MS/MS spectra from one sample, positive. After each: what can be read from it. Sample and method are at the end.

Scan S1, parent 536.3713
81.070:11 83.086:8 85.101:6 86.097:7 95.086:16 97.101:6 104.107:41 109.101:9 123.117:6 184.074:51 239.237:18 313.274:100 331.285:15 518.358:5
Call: LPC 19:1, C27H54NO7P, [M+H]+; lysophosphatidylcholine by its class-specific fragments. Retention time: 604 s.

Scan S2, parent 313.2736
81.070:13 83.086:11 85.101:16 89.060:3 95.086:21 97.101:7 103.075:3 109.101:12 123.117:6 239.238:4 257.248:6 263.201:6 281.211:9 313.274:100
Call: Peaks explained: 95.086 C7H11+, 85.101 C6H13+. The ion is C19H37O3+. Likely class: Glycerolipids. Confidence 1.00. Retention time: 604 s.

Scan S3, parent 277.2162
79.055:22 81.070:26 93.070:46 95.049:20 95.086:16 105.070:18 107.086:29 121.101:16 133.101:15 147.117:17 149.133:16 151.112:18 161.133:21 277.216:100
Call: The ion is C18H29O2+. Confidence 1.00. Retention time: 606 s.

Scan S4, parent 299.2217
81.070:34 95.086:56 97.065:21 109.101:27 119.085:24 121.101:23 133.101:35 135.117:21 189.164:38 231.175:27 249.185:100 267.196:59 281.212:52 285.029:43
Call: Ion C17H31O4+, likely [M+H]+ of C17H30O4; structure open. Confidence 0.92. Retention time: 608 s.

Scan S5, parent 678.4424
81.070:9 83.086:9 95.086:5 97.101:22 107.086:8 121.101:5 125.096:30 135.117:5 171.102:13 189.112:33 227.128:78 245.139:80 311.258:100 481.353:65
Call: Ion C34H64NO12+, likely [M+NH4]+ of C34H60O12; structure open. Confidence 0.96. Retention time: 610 s.

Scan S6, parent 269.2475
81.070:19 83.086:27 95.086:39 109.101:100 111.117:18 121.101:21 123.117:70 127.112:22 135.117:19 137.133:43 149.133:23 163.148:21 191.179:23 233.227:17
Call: Ion C17H33O2+, likely [M+H]+ of C17H32O2; structure open. Confidence 0.83. Retention time: 610 s.

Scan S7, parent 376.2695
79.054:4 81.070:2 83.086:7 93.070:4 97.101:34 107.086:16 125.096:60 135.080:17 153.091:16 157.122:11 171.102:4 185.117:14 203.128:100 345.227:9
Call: Fragments: 203.128 C10H19O4+, 153.091 C9H13O2+, 135.080 C9H11O+, 125.096 C8H13O+, 107.086 C8H11+, 97.101 C7H13+. Ion C19H38NO6+, likely [M+NH4]+ of C19H34O6; structure open. Likely class: Fatty Acyls. Confidence 0.99. Retention time: 613 s.
Chance of each structure for C19H34O6 [M+NH4]+: 0.12 COC(=O)CCCCCCCC(=O)OCCCCCCCCC(=O)O (in silico); 0.03 CCCCCCC(CC(=O)O)OC(=O)CCCCCCCCC(=O)O (in silico); 0.03 O=C(O)CCCCCCCCOC(=O)CCCCCCCCC(=O)O (in silico); 0.82 none of these

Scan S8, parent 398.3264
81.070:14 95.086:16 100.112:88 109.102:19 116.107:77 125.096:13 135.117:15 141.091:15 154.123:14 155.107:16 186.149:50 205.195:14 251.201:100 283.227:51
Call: Ion formula probably C23H44NO4+. Confidence 0.77. Retention time: 614 s.

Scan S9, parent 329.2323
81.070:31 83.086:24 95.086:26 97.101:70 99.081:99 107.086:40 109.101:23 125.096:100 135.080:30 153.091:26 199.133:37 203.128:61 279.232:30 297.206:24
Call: Ion C18H33O5+, likely [M+H]+ of C18H32O5; structure open. Confidence 0.92. Retention time: 615 s.

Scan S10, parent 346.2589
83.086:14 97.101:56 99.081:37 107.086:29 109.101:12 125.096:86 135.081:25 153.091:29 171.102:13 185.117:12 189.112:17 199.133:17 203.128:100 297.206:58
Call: The ion is C18H36NO5+. Confidence 0.99. Retention time: 615 s.

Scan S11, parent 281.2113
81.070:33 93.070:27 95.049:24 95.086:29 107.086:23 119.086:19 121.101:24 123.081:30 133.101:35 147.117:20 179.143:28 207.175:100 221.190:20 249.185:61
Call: The ion is C17H29O3+. Confidence 1.00. Retention time: 616 s.

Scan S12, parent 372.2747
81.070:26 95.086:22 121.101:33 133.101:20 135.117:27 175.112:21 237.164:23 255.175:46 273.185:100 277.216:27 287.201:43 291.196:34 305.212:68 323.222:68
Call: Ion C20H38NO5+, likely [M+NH4]+ of C20H34O5; structure open. Confidence 0.99. Retention time: 617 s.

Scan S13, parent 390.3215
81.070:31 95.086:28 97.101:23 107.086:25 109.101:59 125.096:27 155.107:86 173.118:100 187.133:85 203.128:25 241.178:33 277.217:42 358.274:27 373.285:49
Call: Ion C21H44NO5+, likely [M+NH4]+ of C21H40O5; structure open. Likely class: Fatty Acyls. Confidence 0.90. Retention time: 618 s.

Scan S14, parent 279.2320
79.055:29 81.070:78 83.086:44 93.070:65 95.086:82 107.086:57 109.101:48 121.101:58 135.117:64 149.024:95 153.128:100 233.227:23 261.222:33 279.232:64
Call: The ion is C18H31O2+. Likely class: Fatty Acyls. May be an in-source fragment. Confidence 1.00. Retention time: 619 s.

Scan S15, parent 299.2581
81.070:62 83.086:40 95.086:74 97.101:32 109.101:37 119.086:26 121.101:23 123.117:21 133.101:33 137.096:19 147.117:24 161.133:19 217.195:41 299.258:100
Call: Assigned ions: 217.195 C16H25+, 95.086 C7H11+, 83.086 C6H11+, 81.070 C6H9+. The ion is C18H35O3+. Likely class: Fatty Acyls. Confidence 1.00. Retention time: 621 s.

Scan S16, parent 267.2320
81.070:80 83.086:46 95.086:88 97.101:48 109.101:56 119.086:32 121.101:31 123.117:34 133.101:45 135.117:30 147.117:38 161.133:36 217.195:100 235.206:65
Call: The ion is C17H31O2+. Confidence 1.00. Retention time: 621 s.

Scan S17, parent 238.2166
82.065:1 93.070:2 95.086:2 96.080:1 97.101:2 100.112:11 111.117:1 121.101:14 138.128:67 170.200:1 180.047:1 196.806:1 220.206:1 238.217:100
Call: Peaks explained: 138.128 C9H16N+, 100.112 C6H14N+. Ion C15H28NO+, likely [M+H]+ of C15H27NO; structure open. Confidence 0.89. Retention time: 621 s.

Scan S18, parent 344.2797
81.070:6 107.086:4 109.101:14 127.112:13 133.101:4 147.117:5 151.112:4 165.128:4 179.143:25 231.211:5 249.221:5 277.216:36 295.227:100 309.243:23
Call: Fragments: 309.243 C19H33O3+, 295.227 C18H31O3+, 277.216 C18H29O2+, 179.143 C12H19O+, 127.112 C8H15O+, 109.101 C8H13+. The ion is C19H38NO4+. Likely class: Fatty Acyls. Confidence 1.00. Retention time: 624 s.

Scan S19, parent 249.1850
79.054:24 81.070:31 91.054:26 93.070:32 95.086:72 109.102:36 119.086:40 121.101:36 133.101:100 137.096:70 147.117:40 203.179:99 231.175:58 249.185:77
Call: The ion is C16H25O2+. May be an in-source fragment. Confidence 1.00. Retention time: 624 s.

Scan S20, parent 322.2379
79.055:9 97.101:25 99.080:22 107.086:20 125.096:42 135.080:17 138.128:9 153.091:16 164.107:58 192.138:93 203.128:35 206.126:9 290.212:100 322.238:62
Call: Ion C19H32NO3+, likely [M+H]+ of C19H31NO3; structure open. Likely class: Organooxygen compounds. Confidence 0.98. Retention time: 624 s.

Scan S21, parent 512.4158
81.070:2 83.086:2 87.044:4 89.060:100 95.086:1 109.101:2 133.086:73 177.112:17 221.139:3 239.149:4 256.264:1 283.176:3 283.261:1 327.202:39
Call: Fragments: 327.202 C14H31O8+, 133.086 C6H13O3+, 89.060 C4H9O2+. Ion C26H58NO8+, likely [M+NH4]+ of C26H54O8; structure open. Likely class: Organooxygen compounds. Confidence 0.96. Retention time: 625 s.
Chance of each structure for C26H54O8 [M+NH4]+: 0.30 Dodecylheptaglycol, CCCCCCCCCCCCOCCOCCOCCOCCOCCOCCOCCO; 0.05 CCCCCCCCCCC(C)OCCOCCOCCOCCOCCOCCOCCO (in silico); 0.65 none of these

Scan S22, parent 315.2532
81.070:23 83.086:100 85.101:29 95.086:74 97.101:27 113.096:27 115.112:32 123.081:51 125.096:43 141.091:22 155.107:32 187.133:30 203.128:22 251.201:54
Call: Main product ions: 251.201 C16H27O2+, 155.107 C9H15O2+, 125.096 C8H13O+, 123.081 C8H11O+, 95.086 C7H11+, 83.086 C6H11+. Ion C18H35O4+, likely [M+H]+ of C18H34O4; structure open. Confidence 0.87. Retention time: 625 s.

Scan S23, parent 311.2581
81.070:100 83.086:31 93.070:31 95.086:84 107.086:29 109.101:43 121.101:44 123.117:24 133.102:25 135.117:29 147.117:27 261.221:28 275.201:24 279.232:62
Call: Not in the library, but it fragments like FA 20:2 offset by +1.9793 = +O -CH2. Ion C19H35O3+, neutral C19H34O3. The formula is firmer than the structure. Retention time: 626 s.

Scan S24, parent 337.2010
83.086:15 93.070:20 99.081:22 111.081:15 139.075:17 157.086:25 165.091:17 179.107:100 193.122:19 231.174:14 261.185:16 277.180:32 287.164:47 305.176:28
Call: The ion is C19H29O5+. Confidence 0.97. Retention time: 626 s.

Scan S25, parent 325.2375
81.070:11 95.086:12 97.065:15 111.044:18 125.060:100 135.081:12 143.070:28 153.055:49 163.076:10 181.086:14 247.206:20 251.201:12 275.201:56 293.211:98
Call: Ion C19H33O4+, likely [M+H]+ of C19H32O4; structure open. Confidence 0.81. Retention time: 628 s.

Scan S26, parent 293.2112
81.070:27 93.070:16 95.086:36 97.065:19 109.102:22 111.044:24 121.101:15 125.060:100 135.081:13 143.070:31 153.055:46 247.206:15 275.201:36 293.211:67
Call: The ion is C18H29O3+. Confidence 1.00. Retention time: 628 s.

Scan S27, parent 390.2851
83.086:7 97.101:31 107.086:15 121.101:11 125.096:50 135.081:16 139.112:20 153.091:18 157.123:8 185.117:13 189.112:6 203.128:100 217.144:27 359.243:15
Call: The ion is C20H40NO6+. Likely class: Fatty Acyls. Confidence 1.00. Retention time: 628 s.

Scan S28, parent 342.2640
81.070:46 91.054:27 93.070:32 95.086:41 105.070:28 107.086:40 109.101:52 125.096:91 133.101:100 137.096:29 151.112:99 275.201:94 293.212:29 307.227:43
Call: The ion is C19H36NO4+. Likely class: Fatty Acyls. Confidence 0.99. Retention time: 629 s.

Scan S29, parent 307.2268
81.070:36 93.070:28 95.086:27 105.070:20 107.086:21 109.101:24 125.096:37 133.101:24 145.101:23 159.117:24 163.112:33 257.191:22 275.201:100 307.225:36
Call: The ion is C19H31O3+. Confidence 1.00. May be an in-source fragment of S28. Retention time: 629 s.

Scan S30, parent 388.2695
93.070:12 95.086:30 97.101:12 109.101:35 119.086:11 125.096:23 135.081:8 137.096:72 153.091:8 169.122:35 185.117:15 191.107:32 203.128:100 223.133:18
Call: Assigned ions: 203.128 C10H19O4+, 191.107 C12H15O2+, 169.122 C10H17O2+, 137.096 C9H13O+, 109.101 C8H13+, 95.086 C7H11+. Ion C20H38NO6+, likely [M+NH4]+ of C20H34O6; structure open. Confidence 0.97. Retention time: 630 s.

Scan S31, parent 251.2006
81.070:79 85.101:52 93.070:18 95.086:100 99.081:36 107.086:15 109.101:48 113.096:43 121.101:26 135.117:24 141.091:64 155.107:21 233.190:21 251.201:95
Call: The ion is C16H27O2+. Confidence 1.00. Retention time: 630 s.

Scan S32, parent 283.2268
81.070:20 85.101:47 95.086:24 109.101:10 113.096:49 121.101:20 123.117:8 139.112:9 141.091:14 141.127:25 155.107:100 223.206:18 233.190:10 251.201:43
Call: Assigned ions: 251.201 C16H27O2+, 155.107 C9H15O2+, 141.127 C9H17O+, 113.096 C7H13O+, 95.086 C7H11+, 85.101 C6H13+. The ion is C17H31O3+. Confidence 1.00. Retention time: 631 s.

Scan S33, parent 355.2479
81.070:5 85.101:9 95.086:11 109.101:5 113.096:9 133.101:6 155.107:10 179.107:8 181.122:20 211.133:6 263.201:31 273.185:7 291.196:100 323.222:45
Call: Ion C20H35O5+, likely [M+H]+ of C20H34O5; structure open. Confidence 0.95. Retention time: 631 s.

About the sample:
MS platform: Q Exactive
Preparation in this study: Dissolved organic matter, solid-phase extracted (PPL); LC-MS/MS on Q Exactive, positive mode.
Method: Q Exactive, positive mode, MS2
Material: dissolved organic matter
Study: DOM Interlab-LCMS Lab1
Keywords: DOM, Interlab compariso
Accession: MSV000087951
